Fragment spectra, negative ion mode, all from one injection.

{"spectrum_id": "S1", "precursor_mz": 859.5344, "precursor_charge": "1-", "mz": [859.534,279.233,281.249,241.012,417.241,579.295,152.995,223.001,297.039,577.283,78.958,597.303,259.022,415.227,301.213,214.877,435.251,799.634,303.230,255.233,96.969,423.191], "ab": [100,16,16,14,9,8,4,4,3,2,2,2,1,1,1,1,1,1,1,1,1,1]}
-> Fragments are those of a phosphatidylinositol. Mass fits PI 18:1_18:2, C45H81O13P, as [M-H]-. Double-bond positions are not determined. Eluted at 472 s. Collision energy 25.
Annotated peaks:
- 152.995 C3H6O5P-
- 223.001 C6H8O7P-
- 241.012 C6H10O8P-
- 255.233 C16H31O2-
- 259.022 C6H12O9P-
- 279.233 C18H31O2-
- 281.249 C18H33O2-
- 297.039 C9H14O9P-
- 415.227 C28H31O3-
- 417.241 C21H38O6P-
- 435.251 C21H40O7P-
- 579.295 C27H48O11P-
- 597.303 C27H50O12P-
- 859.534 precursor

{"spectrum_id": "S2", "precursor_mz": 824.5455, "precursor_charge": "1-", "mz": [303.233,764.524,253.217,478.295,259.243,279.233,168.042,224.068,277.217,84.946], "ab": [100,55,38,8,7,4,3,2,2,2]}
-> phosphatidylcholine; PC 16:1_20:4; C44H78NO8P; [M+HCOO]-. Eluted at 459 s. Collision energy 25.
Annotated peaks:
- 253.217 C16H29O2-
- 259.243 C19H31-
- 279.233 C18H31O2-
- 303.233 C20H31O2-
- 478.295 C23H45NO7P-
- 764.524 C43H75NO8P-

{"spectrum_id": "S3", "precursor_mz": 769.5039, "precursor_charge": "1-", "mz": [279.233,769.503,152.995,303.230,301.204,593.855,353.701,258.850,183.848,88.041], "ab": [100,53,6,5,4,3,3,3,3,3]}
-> PG 18:2_18:2, C42H75O10P, [M-H]-; phosphatidylglycerol (or its isomer BMP) by its class-specific fragments. Eluted at 458 s. Collision energy 25.
Annotated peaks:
- 152.995 C3H6O5P-
- 279.233 C18H31O2-
- 769.503 precursor

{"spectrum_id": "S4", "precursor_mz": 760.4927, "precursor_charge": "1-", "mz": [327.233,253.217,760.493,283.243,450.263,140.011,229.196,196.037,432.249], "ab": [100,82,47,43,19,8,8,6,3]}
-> [M-H]- of PE 16:1_22:6, C43H72NO8P (rule-based lipid annotation). Eluted at 462 s. Collision energy 25.
Annotated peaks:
- 196.037 C5H11NO5P-
- 229.196 C17H25-
- 253.217 C16H29O2-
- 283.243 C21H31-
- 327.233 C22H31O2-
- 450.263 C21H41NO7P-
- 760.493 precursor

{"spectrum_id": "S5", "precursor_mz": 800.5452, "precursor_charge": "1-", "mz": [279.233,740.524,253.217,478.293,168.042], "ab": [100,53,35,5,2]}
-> Lipid: PC 16:1_18:2 (C42H78NO8P, [M+HCOO]-). Eluted at 466 s. Collision energy 25.
Annotated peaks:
- 253.217 C16H29O2-
- 279.233 C18H31O2-
- 478.293 C23H45NO7P-
- 740.524 C41H75NO8P-

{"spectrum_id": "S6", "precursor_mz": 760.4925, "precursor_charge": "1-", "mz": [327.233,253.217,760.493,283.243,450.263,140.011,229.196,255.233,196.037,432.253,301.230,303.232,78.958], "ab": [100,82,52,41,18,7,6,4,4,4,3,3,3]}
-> Head-group and chain ions give phosphatidylethanolamine: PE 16:1_22:6, C43H72NO8P, [M-H]-. Chain lengths come from the fragments; sn-positions and double-bond positions are open. Eluted at 469 s. Collision energy 25.
Annotated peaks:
- 140.011 C2H7NO4P-
- 229.196 C17H25-
- 253.217 C16H29O2-
- 255.233 C16H31O2-
- 283.243 C21H31-
- 327.233 C22H31O2-
- 450.263 C21H41NO7P-
- 760.493 precursor

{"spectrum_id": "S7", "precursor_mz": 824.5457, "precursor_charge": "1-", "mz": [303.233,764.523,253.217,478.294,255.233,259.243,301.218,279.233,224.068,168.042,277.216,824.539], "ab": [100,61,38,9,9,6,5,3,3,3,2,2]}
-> PC 16:1_20:4, C44H78NO8P, [M+HCOO]-; phosphatidylcholine by its class-specific fragments. Eluted at 466 s. Collision energy 25.
Annotated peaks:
- 253.217 C16H29O2-
- 255.233 C16H31O2-
- 259.243 C19H31-
- 303.233 C20H31O2-
- 478.294 C23H45NO7P-
- 764.523 C43H75NO8P-
- 824.539 precursor

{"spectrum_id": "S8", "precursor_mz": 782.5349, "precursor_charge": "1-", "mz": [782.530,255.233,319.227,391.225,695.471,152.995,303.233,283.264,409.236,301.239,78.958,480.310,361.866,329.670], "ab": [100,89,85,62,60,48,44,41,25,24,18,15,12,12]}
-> Ion C43H77NO9P-, likely [M-H]- of C43H78NO9P; structure open. Class: Glycerophospholipids. Eluted at 457 s. Collision energy 25.
Annotated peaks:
- 78.958 O3P-
- 152.995 C3H6O5P-
- 255.233 C16H31O2-
- 283.264 C18H35O2-
- 303.233 C20H31O2-
- 319.227 C20H31O3-
- 391.225 C19H36O6P-
- 409.236 C19H38O7P-
- 480.310 C23H47NO7P-
- 782.530 precursor

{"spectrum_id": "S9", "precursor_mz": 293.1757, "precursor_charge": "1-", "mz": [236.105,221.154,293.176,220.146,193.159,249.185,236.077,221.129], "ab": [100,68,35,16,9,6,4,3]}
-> Ion C17H25O4-, likely [M-H]- of C17H26O4; structure open. Eluted at 458 s. Collision energy 25.
Annotated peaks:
- 193.159 C13H21O-
- 220.146 C14H20O2-•
- 221.154 C14H21O2-
- 236.105 C13H16O4-•
- 249.185 C16H25O2-
- 293.176 precursor
Chance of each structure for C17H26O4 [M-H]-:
- CC(C)(C)C1=CC(O)(CCC(=O)O)C=C(C(C)(C)C)C1=O (36%)
- CCOC(=O)C1=CC(O)(C(C)(C)C)C(=O)C(C(C)(C)C)=C1 (4%)
- (3,5-ditert-butyl-4-hydroxyphenyl) 3-hydroxypropanoate, CC(C)(C)c1cc(OC(=O)CCO)cc(C(C)(C)C)c1O (4%)
- not listed (56%)

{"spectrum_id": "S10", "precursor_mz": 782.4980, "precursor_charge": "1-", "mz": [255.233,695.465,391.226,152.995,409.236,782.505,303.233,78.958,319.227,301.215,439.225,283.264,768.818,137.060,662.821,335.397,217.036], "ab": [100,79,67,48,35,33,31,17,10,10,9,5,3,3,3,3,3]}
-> Lipid: PS 16:0_20:4 (C42H74NO10P, [M-H]-). Eluted at 460 s. Collision energy 25.
Annotated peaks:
- 152.995 C3H6O5P-
- 255.233 C16H31O2-
- 283.264 C18H35O2-
- 303.233 C20H31O2-
- 319.227 C20H31O3-
- 391.226 C19H36O6P-
- 409.236 C19H38O7P-
- 439.225 C23H36O6P-
- 695.465 C39H68O8P-
- 782.505 precursor

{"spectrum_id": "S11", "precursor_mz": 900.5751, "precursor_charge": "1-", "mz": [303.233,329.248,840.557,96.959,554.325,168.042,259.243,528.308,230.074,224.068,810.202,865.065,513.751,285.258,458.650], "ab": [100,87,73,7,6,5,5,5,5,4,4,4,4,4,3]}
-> [M+HCOO]- of PC 20:4_22:5, C50H82NO8P (rule-based lipid annotation). Chain lengths come from the fragments; sn-positions and double-bond positions are open. Eluted at 459 s. Collision energy 25.
Annotated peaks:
- 168.042 C4H11NO4P-
- 224.068 C7H15NO5P-
- 259.243 C19H31-
- 303.233 C20H31O2-
- 329.248 C22H33O2-
- 528.308 C27H47NO7P-
- 554.325 C29H49NO7P-

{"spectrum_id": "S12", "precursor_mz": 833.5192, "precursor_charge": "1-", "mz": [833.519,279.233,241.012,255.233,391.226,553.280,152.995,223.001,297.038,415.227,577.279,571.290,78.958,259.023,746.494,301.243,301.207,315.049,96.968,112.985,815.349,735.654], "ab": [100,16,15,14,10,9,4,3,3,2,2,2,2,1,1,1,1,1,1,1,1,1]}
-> Lipid: PI 16:0_18:2 (C43H79O13P, [M-H]-). Eluted at 469 s. Collision energy 25.
Annotated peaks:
- 152.995 C3H6O5P-
- 223.001 C6H8O7P-
- 241.012 C6H10O8P-
- 255.233 C16H31O2-
- 259.023 C6H12O9P-
- 279.233 C18H31O2-
- 297.038 C9H14O9P-
- 315.049 C9H16O10P-
- 391.226 C19H36O6P-
- 415.227 C28H31O3-
- 577.279 C27H46O11P-
- 833.519 precursor

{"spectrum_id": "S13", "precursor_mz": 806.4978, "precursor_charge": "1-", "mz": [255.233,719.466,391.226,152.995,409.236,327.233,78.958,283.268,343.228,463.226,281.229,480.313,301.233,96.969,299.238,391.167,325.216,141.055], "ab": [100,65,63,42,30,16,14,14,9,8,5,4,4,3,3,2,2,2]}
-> PS 16:0_22:6, C44H74NO10P, [M-H]-; phosphatidylserine by its class-specific fragments. Eluted at 461 s. Collision energy 25.
Annotated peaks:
- 152.995 C3H6O5P-
- 255.233 C16H31O2-
- 327.233 C22H31O2-
- 343.228 C22H31O3-
- 391.226 C19H36O6P-
- 409.236 C19H38O7P-
- 463.226 C25H36O6P-
- 480.313 C30H42NO4-
- 719.466 C41H68O8P-

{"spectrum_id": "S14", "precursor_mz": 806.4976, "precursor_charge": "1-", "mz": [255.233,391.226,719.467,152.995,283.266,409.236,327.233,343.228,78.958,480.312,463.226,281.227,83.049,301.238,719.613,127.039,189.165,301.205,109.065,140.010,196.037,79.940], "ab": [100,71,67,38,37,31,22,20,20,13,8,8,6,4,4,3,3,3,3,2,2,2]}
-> Level 3: PS 16:0_22:6 | C44H74NO10P | [M-H]-. Eluted at 468 s. Collision energy 25.
Annotated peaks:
- 78.958 O3P-
- 152.995 C3H6O5P-
- 255.233 C16H31O2-
- 281.227 C21H29-
- 301.238 C17H33O4-
- 327.233 C22H31O2-
- 343.228 C22H31O3-
- 391.226 C19H36O6P-
- 409.236 C19H38O7P-
- 463.226 C25H36O6P-
- 480.312 C30H42NO4-
- 719.467 C41H68O8P-

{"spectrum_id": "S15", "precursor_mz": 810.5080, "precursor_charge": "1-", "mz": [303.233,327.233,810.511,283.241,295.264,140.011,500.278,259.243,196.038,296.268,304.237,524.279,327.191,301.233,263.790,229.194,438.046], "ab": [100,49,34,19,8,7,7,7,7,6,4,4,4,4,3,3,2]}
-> Fragments are those of a phosphatidylethanolamine. Mass fits PE 20:4_22:6, C47H74NO8P, as [M-H]-. Eluted at 461 s. Collision energy 25.
Annotated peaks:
- 140.011 C2H7NO4P-
- 196.038 C5H11NO5P-
- 259.243 C19H31-
- 295.264 C19H35O2-
- 303.233 C20H31O2-
- 327.233 C22H31O2-
- 500.278 C25H43NO7P-
- 524.279 C27H43NO7P-
- 810.511 precursor

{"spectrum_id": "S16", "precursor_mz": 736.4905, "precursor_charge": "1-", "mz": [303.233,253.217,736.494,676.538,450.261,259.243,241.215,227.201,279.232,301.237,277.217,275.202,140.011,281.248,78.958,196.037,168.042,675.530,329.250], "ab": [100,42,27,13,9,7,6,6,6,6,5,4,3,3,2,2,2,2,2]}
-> Level 3: PE 16:1_20:4 | C41H72NO8P | [M-H]-. Chain lengths come from the fragments; sn-positions and double-bond positions are open. Eluted at 471 s. Collision energy 25.
Annotated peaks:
- 227.201 C14H27O2-
- 253.217 C16H29O2-
- 259.243 C19H31-
- 277.217 C18H29O2-
- 279.232 C18H31O2-
- 303.233 C20H31O2-
- 450.261 C21H41NO7P-
- 736.494 precursor

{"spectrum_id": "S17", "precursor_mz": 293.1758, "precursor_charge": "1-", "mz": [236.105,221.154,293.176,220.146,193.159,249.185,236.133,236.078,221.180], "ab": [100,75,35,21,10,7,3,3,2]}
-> The ion is C17H25O4-. Eluted at 465 s. Collision energy 25.
Annotated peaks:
- 193.159 C13H21O-
- 220.146 C14H20O2-•
- 221.154 C14H21O2-
- 236.105 C13H16O4-•
- 249.185 C16H25O2-
- 293.176 precursor

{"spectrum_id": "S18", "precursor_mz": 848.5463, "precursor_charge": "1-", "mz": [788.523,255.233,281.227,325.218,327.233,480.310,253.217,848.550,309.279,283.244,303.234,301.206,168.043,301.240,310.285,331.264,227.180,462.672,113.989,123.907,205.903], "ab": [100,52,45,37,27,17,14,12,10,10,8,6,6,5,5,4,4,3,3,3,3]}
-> Fragments are those of a phosphatidylcholine. Mass fits PC 16:1_22:6, C46H78NO8P, as [M+HCOO]-. Eluted at 470 s. Collision energy 25.
Annotated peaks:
- 168.043 C4H11NO4P-
- 253.217 C16H29O2-
- 255.233 C16H31O2-
- 281.227 C21H29-
- 283.244 C21H31-
- 309.279 C20H37O2-
- 325.218 C22H29O2-
- 327.233 C22H31O2-
- 331.264 C22H35O2-
- 788.523 C45H75NO8P-
- 848.550 precursor

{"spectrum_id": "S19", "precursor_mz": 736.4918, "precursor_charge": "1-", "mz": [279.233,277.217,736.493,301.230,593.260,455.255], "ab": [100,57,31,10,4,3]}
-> Ion C41H71NO8P-, likely [M-H]- of C41H72NO8P; structure open. Class: Glycerophospholipids. Eluted at 457 s. Collision energy 25.
Annotated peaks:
- 277.217 C18H29O2-
- 279.233 C18H31O2-
- 736.493 precursor

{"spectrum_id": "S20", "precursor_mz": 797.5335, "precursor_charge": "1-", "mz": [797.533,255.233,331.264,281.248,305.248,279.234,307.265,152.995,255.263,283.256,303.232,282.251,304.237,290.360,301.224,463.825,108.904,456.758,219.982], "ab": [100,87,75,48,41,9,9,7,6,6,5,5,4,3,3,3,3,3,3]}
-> Fragments are those of a phosphatidylglycerol (or its isomer BMP). Mass fits PG 38:4, C44H79O10P, as [M-H]-. Eluted at 468 s. Collision energy 25.
Annotated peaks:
- 152.995 C3H6O5P-
- 255.233 C16H31O2-
- 279.234 C18H31O2-
- 281.248 C18H33O2-
- 303.232 C20H31O2-
- 305.248 C20H33O2-
- 307.265 C20H35O2-
- 331.264 C22H35O2-
- 797.533 precursor

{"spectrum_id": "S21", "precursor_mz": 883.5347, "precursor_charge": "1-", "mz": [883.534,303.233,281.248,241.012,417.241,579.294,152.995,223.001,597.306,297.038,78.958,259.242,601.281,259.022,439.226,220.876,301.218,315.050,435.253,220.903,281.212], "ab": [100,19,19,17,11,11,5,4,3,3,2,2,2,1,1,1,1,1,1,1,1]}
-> Fragments are those of a phosphatidylinositol. Mass fits PI 18:1_20:4, C47H81O13P, as [M-H]-. Eluted at 467 s. Collision energy 25.
Annotated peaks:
- 152.995 C3H6O5P-
- 223.001 C6H8O7P-
- 241.012 C6H10O8P-
- 259.022 C6H12O9P-
- 259.242 C19H31-
- 281.248 C18H33O2-
- 297.038 C9H14O9P-
- 303.233 C20H31O2-
- 315.050 C16H11O7-
- 417.241 C21H38O6P-
- 439.226 C23H36O6P-
- 579.294 C27H48O11P-
- 883.534 precursor

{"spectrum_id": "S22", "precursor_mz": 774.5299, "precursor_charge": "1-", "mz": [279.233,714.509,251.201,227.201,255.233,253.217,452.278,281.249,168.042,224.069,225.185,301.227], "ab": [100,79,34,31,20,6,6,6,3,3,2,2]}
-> PC 32:2, C40H76NO8P, [M+HCOO]-; phosphatidylcholine by its class-specific fragments. Eluted at 468 s. Collision energy 25.
Annotated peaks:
- 227.201 C14H27O2-
- 251.201 C16H27O2-
- 253.217 C16H29O2-
- 255.233 C16H31O2-
- 279.233 C18H31O2-
- 281.249 C18H33O2-
- 452.278 C21H43NO7P-
- 714.509 C39H73NO8P-

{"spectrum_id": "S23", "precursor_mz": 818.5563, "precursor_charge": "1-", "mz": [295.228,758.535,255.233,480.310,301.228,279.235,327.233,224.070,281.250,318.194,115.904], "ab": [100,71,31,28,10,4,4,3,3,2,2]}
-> Lipid PC 34:2;O (C42H80NO9P, [M+HCOO]-); chains and positions are not fixed. Eluted at 460 s. Collision energy 25.
Annotated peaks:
- 255.233 C16H31O2-
- 295.228 C18H31O3-
- 480.310 C23H47NO7P-
- 758.535 C41H77NO9P-

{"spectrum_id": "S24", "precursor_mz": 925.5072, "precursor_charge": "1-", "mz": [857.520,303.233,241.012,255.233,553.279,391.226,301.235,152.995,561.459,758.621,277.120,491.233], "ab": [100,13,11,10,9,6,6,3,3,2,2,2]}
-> The ion is C46H79NaO15P-. Class: Glycerophospholipids. Another ion of the same compound would help confirm this. Eluted at 456 s. Collision energy 25.
Annotated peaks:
- 255.233 C16H31O2-
- 303.233 C20H31O2-
- 857.520 C45H78O13P-

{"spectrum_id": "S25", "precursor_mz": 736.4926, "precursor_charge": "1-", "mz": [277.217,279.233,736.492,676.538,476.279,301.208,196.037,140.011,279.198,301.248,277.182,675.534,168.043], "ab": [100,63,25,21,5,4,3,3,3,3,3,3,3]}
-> Level 3: PE 18:2_18:3 | C41H72NO8P | [M-H]-. Eluted at 464 s. Collision energy 25.
Annotated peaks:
- 277.217 C18H29O2-
- 279.233 C18H31O2-
- 476.279 C23H43NO7P-
- 736.492 precursor

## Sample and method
Species: Mus musculus
Acquired on: Thermo Q Exactive Plus Orbitrap
Time: 3 h NAC
Genotype: wild type
Material: liver
Treatment: 24 h fasting then N-acetylcysteine
Method: negative mode, reversed phase C18
This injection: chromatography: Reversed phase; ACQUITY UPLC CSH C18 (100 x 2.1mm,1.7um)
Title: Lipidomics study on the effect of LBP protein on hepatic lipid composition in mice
